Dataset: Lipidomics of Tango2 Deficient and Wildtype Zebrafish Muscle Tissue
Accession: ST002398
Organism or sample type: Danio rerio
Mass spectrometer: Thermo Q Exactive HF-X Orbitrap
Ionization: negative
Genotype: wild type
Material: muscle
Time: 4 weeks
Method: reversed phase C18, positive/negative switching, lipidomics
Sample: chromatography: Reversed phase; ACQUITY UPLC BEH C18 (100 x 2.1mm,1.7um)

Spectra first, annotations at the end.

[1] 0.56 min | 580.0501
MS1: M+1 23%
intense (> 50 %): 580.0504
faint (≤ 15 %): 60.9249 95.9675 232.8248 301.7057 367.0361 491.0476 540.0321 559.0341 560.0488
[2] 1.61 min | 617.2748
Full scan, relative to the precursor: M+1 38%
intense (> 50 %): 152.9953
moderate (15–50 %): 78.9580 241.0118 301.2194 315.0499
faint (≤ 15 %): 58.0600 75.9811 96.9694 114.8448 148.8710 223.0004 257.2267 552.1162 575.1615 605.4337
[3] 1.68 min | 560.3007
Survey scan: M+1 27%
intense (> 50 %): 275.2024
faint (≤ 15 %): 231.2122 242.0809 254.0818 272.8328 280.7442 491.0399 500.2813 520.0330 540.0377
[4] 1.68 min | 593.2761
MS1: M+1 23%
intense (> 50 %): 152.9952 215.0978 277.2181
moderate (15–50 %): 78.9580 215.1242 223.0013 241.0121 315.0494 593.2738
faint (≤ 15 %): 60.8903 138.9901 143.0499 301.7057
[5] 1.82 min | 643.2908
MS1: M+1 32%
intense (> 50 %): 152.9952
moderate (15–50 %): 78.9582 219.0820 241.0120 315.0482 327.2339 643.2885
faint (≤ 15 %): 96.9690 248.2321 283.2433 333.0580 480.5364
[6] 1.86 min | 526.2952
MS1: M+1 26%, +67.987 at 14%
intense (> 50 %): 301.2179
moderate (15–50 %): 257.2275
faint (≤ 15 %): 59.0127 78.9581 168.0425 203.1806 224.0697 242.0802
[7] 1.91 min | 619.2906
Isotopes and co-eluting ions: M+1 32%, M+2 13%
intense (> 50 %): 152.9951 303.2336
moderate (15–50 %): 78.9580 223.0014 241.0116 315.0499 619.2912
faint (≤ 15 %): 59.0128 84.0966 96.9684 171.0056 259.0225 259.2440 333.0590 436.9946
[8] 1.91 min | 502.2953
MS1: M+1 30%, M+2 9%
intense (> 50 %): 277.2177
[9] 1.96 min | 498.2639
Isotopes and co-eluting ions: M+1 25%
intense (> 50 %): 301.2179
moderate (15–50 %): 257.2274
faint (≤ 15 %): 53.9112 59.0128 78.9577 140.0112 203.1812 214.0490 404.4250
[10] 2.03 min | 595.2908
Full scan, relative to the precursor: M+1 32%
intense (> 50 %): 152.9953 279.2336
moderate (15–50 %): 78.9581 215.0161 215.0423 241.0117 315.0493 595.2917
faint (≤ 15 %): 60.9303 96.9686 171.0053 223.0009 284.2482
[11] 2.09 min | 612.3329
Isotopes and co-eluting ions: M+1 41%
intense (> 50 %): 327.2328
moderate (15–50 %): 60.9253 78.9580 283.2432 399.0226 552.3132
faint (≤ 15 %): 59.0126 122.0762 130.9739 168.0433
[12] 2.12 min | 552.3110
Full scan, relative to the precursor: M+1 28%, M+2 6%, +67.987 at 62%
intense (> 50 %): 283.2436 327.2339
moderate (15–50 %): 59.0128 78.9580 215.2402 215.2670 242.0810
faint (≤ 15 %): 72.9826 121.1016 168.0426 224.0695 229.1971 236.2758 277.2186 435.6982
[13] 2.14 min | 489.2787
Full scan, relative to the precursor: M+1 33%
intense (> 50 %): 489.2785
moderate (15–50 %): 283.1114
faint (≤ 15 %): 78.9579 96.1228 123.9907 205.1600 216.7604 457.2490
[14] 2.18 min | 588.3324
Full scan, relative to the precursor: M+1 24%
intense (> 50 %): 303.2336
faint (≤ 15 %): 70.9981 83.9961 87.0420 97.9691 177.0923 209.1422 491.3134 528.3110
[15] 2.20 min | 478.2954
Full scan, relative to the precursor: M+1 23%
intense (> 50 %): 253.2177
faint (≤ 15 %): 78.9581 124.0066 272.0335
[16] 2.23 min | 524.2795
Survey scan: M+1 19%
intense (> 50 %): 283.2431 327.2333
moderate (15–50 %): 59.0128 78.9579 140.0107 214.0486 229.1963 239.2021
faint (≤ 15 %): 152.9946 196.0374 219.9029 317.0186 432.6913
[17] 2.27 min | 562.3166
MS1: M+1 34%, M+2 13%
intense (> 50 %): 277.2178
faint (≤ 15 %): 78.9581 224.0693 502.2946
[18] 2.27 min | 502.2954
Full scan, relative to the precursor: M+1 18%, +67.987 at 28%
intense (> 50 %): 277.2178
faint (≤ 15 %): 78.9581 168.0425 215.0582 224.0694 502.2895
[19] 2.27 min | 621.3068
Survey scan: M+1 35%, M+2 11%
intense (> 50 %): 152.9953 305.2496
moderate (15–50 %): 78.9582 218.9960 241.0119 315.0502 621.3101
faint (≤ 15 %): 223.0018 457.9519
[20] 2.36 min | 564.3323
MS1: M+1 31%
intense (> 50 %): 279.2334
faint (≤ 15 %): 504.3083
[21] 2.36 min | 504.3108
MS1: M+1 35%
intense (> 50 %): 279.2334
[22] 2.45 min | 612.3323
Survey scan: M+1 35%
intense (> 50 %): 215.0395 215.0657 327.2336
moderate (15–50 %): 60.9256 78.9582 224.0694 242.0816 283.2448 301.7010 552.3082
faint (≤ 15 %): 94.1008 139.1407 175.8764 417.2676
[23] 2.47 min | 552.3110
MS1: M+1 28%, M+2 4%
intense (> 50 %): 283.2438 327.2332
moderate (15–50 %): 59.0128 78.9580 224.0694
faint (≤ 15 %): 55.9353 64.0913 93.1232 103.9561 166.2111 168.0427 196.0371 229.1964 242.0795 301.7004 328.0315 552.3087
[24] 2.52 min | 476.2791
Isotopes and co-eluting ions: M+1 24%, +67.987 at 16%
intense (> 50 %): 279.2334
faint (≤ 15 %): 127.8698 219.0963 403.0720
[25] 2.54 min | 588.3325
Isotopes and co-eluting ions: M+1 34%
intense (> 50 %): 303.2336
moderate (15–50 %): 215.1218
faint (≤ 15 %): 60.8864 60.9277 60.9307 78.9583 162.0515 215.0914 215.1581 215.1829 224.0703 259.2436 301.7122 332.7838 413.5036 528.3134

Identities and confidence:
1 (580.0501): Formula C21H14F3N7O8S ([M-H]-), rings plus double bonds: 17. No structure assigned.
Peak assignments: 580.0504 = C21H13F3N7O8S- precursor; 560.0488 = C21H12F2N7O8S-; 540.0321 = C19H11F3N6O8S-•; 491.0476 = C20H10F3N4O8-
2 (617.2748): Lipid: LPI 20:5 (C29H47O12P, [M-H]-).
Peak assignments: 315.0499 = C9H16O10P-; 301.2194 = C20H29O2-; 96.9694 = H2O4P-
3 (560.3007): Level 3: LPC 18:4 | C26H46NO7P | [M+HCOO]-.
Peak assignments: 500.2813 = C25H43NO7P-; 275.2024 = C18H27O2-; 242.0809 = C7H17NO6P-; 231.2122 = C17H27-
4 (593.2761): Level 3: LPI 18:3 | C27H47O12P | [M-H]-.
Peak assignments: 593.2738 = C27H46O12P- precursor; 315.0494 = C9H16O10P-; 277.2181 = C18H29O2-; 241.0121 = C6H10O8P-
5 (643.2908): [M-H]- of LPI 22:6, C31H49O12P (rule-based lipid annotation).
Peak assignments: 643.2885 = C31H48O12P- precursor; 327.2339 = C22H31O2-; 283.2433 = C21H31-; 241.0120 = C6H10O8P-; 219.0820 = C16H11O-
6 (526.2952): Likely formula C27H46NO7P ([M-H]-, ion C27H45NO7P-). Class: Glycerophospholipids. Confidence 0.98.
Peak assignments: 301.2179 = C20H29O2-; 242.0802 = C7H17NO6P-; 224.0697 = C7H15NO5P-; 203.1806 = C15H23-
Possible structures for C27H46NO7P [M-H]- (probability): CCC=CCC=CCC=CCC=CCC=CCCCC(=O)OCC(O)COP(=O)(O)OCCN(C)C (in silico) 15%; not listed 85%
7 (619.2906): [M-H]- of LPI 20:4, C29H49O12P (rule-based lipid annotation).
Peak assignments: 619.2912 = C29H48O12P- precursor; 315.0499 = C9H16O10P-; 303.2336 = C20H31O2-; 259.2440 = C19H31-; 223.0014 = C6H8O7P-
8 (502.2953): Likely formula C25H46NO7P ([M-H]-, ion C25H45NO7P-). Class: Glycerophospholipids.
Peak assignments: 277.2177 = C18H29O2-
Possible structures for C25H46NO7P [M-H]- (probability): CCC=CCC=CCC=CCCCCCCCC(=O)OCC(O)COP(=O)(O)OCCN(C)C 43%; not listed 57%
9 (498.2639): Lipid: LPE 20:5 (C25H42NO7P, [M-H]-).
Peak assignments: 301.2179 = C20H29O2-; 214.0490 = C5H13NO6P-; 203.1812 = C15H23-
10 (595.2908): lysophosphatidylinositol; LPI 18:2; C27H49O12P; [M-H]-.
Peak assignments: 595.2917 = C27H48O12P- precursor; 315.0493 = C9H16O10P-; 279.2336 = C18H31O2-; 215.0423 = C5H11O9-
11 (612.3329): Lipid: LPC 22:6 (C30H50NO7P, [M+HCOO]-).
Peak assignments: 552.3132 = C29H47NO7P-; 327.2328 = C15H36O5P-; 283.2432 = C21H31-; 168.0433 = C4H11NO4P-
12 (552.3110): Likely formula C29H48NO7P ([M-H]-, ion C29H47NO7P-). Class: Glycerophospholipids.
Peak assignments: 327.2339 = C22H31O2-; 283.2436 = C21H31-; 277.2186 = C18H29O2-; 242.0810 = C7H17NO6P-; 229.1971 = C17H25-; 224.0695 = C7H15NO5P-
Possible structures for C29H48NO7P [M-H]- (probability): CCC=CCC=CCC=CCC=CCC=CCC=CCCC(=O)OCC(O)COP(=O)(O)OCCN(C)C (in silico) 13%; not listed 87%
13 (489.2787): The ion is C28H42O5P-.
Peak assignments: 489.2785 = C28H42O5P- precursor; 283.1114 = C14H20O4P-; 205.1600 = C14H21O-
14 (588.3324): [M+HCOO]- of LPC 20:4, C28H50NO7P (rule-based lipid annotation).
Peak assignments: 528.3110 = C27H47NO7P-; 303.2336 = C20H31O2-
15 (478.2954): Likely formula C23H46NO7P ([M-H]-, ion C23H45NO7P-). Confidence 0.98.
Peak assignments: 253.2177 = C16H29O2-
Possible structures for C23H46NO7P [M-H]- (probability): CCCCCCC=CCCCCCCCC(=O)OCC(O)COP(=O)(O)OCCN(C)C (in silico) 15%; not listed 85%
16 (524.2795): Level 3: LPE 22:6 | C27H44NO7P | [M-H]-. The chain is known only by its carbons and double bonds.
Peak assignments: 239.2021 = C15H27O2-; 229.1963 = C17H25-; 214.0486 = C5H13NO6P-
17 (562.3166): [M+HCOO]- of LPC 18:3, C26H48NO7P (rule-based lipid annotation).
Peak assignments: 502.2946 = C25H45NO7P-; 277.2178 = C18H29O2-
18 (502.2954): Likely formula C25H46NO7P ([M-H]-, ion C25H45NO7P-).
Peak assignments: 277.2178 = C18H29O2-
Possible structures for C25H46NO7P [M-H]- (probability): CCC=CCC=CCC=CCCCCCCCC(=O)OCC(O)COP(=O)(O)OCCN(C)C 43%; not listed 57%
19 (621.3068): Fragments are those of a lysophosphatidylinositol. Mass fits LPI 20:3, C29H51O12P, as [M-H]-. The chain is known only by its carbons and double bonds.
Peak assignments: 621.3101 = C29H50O12P- precursor; 315.0502 = C9H16O10P-; 305.2496 = C20H33O2-; 223.0018 = C6H8O7P-
20 (564.3323): LPC 18:2, C26H50NO7P, [M+HCOO]-; lysophosphatidylcholine by its class-specific fragments.
Peak assignments: 279.2334 = C18H31O2-
21 (504.3108): Likely formula C25H48NO7P ([M-H]-, ion C25H47NO7P-). Confidence 0.99.
Peak assignments: 279.2334 = C18H31O2-
Possible structures for C25H48NO7P [M-H]- (probability): CCCCCC=CCC=CCCCCCCCC(=O)OCC(O)COP(=O)(O)OCCN(C)C (in silico) 13%; CCCCCC=CCC=CCCCCCCCC(=O)OC(CO)COP(=O)(O)OCCN(C)C 13%; not listed 74%
22 (612.3323): Lipid: LPC 22:6 (C30H50NO7P, [M+HCOO]-). The chain is known only by its carbons and double bonds.
Peak assignments: 417.2676 = C25H37O5-; 327.2336 = C22H31O2-; 283.2448 = C21H31-; 242.0816 = C7H17NO6P-; 224.0694 = C7H15NO5P-
23 (552.3110): The ion is C29H47NO7P-. Class: Glycerophospholipids.
Peak assignments: 552.3087 = C29H47NO7P- precursor; 283.2438 = C21H31-; 229.1964 = C17H25-; 168.0427 = C8H8O4-•
24 (476.2791): Level 3: LPE 18:2 | C23H44NO7P | [M-H]-. The chain is known only by its carbons and double bonds.
Peak assignments: 279.2334 = C18H31O2-
25 (588.3325): [M+HCOO]- of LPC 20:4, C28H50NO7P (rule-based lipid annotation).
Peak assignments: 528.3134 = C27H47NO7P-; 303.2336 = C20H31O2-; 259.2436 = C19H31-; 224.0703 = C7H15NO5P-
